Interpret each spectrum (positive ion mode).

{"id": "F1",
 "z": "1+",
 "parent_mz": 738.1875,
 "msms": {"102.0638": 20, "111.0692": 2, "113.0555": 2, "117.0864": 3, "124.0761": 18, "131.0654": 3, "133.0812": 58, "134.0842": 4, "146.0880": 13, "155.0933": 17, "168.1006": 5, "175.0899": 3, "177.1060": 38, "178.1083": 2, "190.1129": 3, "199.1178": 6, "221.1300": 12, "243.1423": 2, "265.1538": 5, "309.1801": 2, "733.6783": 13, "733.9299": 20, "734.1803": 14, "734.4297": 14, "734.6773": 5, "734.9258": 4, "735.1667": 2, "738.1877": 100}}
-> Level 4: C32H29F2N9O8S | [M+H]+. RT = 338 s.
Fragment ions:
  175.0899 C7H15N2OS+
  738.1877 C32H30F2N9O8S+ (precursor)

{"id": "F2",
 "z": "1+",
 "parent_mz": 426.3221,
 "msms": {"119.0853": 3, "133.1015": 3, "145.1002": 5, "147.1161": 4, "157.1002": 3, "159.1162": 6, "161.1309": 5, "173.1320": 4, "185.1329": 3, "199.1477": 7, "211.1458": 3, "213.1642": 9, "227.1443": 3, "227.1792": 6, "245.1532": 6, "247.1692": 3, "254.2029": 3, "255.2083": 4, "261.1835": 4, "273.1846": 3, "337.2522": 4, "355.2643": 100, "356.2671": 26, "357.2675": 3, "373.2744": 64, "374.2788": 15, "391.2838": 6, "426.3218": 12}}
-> [M+NH4]+, C24H40O5, CC(CCC(=O)O)C1CCC2C3C(O)CC4CC(O)CCC4(C)C3CC(O)C12C, cholic acid [level 2]. RT = 380 s.
Fragment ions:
  119.0853 C9H11+
  145.1002 C11H13+
  147.1161 C11H15+
  157.1002 C12H13+
  159.1162 C12H15+
  173.1320 C13H17+
  185.1329 C14H17+
  199.1477 C15H19+
  213.1642 C16H21+
  227.1792 C17H23+ loss of C7H21NO5
  337.2522 C24H33O+ loss of H11NO4
  355.2643 C24H35O2+ loss of H9NO3
  373.2744 C24H37O3+ loss of 2 H2O + NH3
  391.2838 C24H39O4+ loss of H2O + NH3
  426.3218 C24H44NO5+ (precursor)

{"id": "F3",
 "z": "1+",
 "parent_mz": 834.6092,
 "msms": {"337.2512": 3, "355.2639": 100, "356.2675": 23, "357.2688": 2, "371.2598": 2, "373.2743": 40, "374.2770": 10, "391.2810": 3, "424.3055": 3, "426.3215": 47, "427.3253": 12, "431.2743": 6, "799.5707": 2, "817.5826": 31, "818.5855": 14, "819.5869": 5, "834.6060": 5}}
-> Ion formula C48H84NO10+; adduct and structure open. Estimated probability 0.95. RT = 381 s.
Fragment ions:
  355.2639 C24H35O2+
  373.2743 C24H37O3+
  426.3215 C24H44NO5+
  431.2743 C33H35+
  817.5826 C48H81O10+ loss of NH3
  834.6060 C48H84NO10+ (precursor)

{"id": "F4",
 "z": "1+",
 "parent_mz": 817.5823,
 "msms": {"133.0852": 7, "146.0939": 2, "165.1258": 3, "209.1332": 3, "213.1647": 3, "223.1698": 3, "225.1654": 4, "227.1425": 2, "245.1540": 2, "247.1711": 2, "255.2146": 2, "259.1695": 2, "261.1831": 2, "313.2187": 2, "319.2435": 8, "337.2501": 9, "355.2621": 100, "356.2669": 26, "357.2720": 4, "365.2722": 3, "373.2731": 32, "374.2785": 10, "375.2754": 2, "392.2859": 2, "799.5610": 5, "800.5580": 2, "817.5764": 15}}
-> Ion formula C48H81O10+; adduct and structure open. Estimated probability 1.00. RT = 381 s.
Fragment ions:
  319.2435 C24H31+
  337.2501 C24H33O+
  355.2621 C24H35O2+
  373.2731 C24H37O3+
  817.5764 C48H81O10+ (precursor)

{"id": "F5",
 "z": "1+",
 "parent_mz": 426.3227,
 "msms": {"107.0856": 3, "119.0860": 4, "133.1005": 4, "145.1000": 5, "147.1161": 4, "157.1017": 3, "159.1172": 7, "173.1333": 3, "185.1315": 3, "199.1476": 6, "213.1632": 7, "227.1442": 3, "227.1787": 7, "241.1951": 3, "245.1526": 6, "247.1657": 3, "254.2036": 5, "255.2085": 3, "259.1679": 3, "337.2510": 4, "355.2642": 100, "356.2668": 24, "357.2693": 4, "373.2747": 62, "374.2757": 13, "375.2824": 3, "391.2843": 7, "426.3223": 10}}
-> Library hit: cholic acid; C24H40O5; [M+NH4]+; C1CC2(C)C(CC1O)CC(O)C1C2CC(O)C2(C)C(C(C)CCC(=O)O)CCC12. May be an in-source fragment of F3. RT = 382 s.
Fragment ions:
  107.0856 C8H11+
  119.0860 C9H11+
  145.1000 C11H13+
  147.1161 C11H15+
  157.1017 C12H13+
  159.1172 C12H15+
  173.1333 C13H17+
  185.1315 C14H17+
  199.1476 C15H19+
  213.1632 C16H21+
  227.1442 C16H19O+ loss of C8H25NO4
  227.1787 C17H23+ loss of C7H21NO5
  337.2510 C24H33O+ loss of H11NO4
  355.2642 C24H35O2+ loss of H9NO3
  373.2747 C24H37O3+ loss of 2 H2O + NH3
  391.2843 C24H39O4+ loss of H2O + NH3
  426.3223 C24H44NO5+ (precursor)

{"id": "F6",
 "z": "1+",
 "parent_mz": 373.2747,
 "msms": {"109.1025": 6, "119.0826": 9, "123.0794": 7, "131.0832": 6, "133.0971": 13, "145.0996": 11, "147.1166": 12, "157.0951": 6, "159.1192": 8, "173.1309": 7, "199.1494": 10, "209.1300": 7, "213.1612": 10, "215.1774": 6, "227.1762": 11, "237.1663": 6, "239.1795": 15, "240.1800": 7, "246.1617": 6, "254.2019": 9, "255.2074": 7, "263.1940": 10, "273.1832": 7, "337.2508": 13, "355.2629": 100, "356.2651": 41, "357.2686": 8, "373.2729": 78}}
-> Ion formula C24H37O3+; adduct and structure open. Estimated probability 1.00. RT = 382 s.
Fragment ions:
  123.0794 C8H11O+
  147.1166 C11H15+
  239.1795 C18H23+ loss of C6H14O3
  273.1832 C18H25O2+ loss of C6H12O
  337.2508 C24H33O+ loss of 2 H2O
  355.2629 C24H35O2+ loss of H2O
  373.2729 C24H37O3+ (precursor)

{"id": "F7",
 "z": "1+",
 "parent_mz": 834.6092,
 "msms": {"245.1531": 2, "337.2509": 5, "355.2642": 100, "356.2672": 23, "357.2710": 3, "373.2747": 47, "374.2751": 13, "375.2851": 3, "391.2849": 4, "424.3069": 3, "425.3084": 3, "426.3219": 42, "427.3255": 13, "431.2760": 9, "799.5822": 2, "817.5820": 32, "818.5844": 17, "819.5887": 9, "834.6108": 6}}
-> Ion formula C48H84NO10+; adduct and structure open. Estimated probability 0.95. RT = 382 s.
Fragment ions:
  337.2509 C24H33O+
  355.2642 C24H35O2+
  373.2747 C24H37O3+
  391.2849 C24H39O4+
  426.3219 C24H44NO5+
  431.2760 C26H39O5+
  817.5820 C48H81O10+ loss of NH3
  818.5844 C48H82O10+•
  834.6108 C48H84NO10+ (precursor)

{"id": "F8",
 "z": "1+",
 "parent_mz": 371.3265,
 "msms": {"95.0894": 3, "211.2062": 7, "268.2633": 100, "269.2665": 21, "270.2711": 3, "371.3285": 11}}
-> Ion formula C21H43N2O3+; adduct and structure open. Estimated probability 0.99. RT = 424 s.
Fragment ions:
  211.2062 C14H27O+ loss of C7H16N2O2
  268.2633 C17H34NO+ loss of C4H9NO2
  371.3285 C21H43N2O3+ (precursor)

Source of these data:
Organism or sample type: Homo sapiens
Mass spectrometer: maXis
Study design: Fecal samples from people with cystic fibrosis were profiled by LC-MS for GNPS analysis.
Clinical group: cystic fibrosis
Material: feces
Study: CF Fecal study
Keywords: cystic fibrosis, fecal
